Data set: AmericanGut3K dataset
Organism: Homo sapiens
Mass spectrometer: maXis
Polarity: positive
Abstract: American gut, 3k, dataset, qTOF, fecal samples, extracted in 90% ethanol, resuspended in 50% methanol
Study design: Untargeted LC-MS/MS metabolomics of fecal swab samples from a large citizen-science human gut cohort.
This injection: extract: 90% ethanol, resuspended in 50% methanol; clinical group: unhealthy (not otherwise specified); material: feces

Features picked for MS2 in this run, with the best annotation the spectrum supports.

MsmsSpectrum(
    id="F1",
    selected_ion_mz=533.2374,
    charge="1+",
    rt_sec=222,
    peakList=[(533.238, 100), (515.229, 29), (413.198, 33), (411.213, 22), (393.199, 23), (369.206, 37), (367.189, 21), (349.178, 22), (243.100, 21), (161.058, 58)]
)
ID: Fragment formulas: 369.206 C23H29O4+, 161.058 C10H9O2+. C28H37O10+; most likely C28H36O10 as [M+H]+. No structure assigned. Estimated probability 0.94.
Chance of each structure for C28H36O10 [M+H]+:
  Nomilinic acid, CC(=O)OC(CC(=O)O)C1(C)C(C(C)(C)O)CC(=O)C2(C)C1CCC1(C)C(c3ccoc3)OC(=O)C3OC312, p=28%
  CC(=O)OC(C)(C)C1C(=O)CC2(C)C(CCC3(C)C(c4ccoc4)OC(=O)C4OC432)C1(C)C(O)CC(=O)O, p=7%
  not listed, p=65%

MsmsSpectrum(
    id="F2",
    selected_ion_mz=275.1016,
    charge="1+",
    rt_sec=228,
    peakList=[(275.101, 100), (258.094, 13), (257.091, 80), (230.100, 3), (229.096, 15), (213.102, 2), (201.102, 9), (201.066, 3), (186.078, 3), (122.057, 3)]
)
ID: C14H15N2O4+; most likely C14H14N2O4 as [M+H]+. No structure assigned. Likely class: Pyridines and derivatives. Estimated probability 0.96.

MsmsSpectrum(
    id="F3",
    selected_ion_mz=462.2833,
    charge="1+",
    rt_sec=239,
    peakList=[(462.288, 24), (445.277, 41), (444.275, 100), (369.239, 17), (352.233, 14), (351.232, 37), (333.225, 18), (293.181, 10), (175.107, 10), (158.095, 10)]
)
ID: Assigned ions: 444.275 C26H38NO5+, 369.239 C24H33O3+, 351.232 C24H31O2+, 333.225 C17H33O6+, 158.095 C11H12N+. The ion is C26H40NO6+. Likely class: Steroids and steroid derivatives. Estimated probability 0.99.
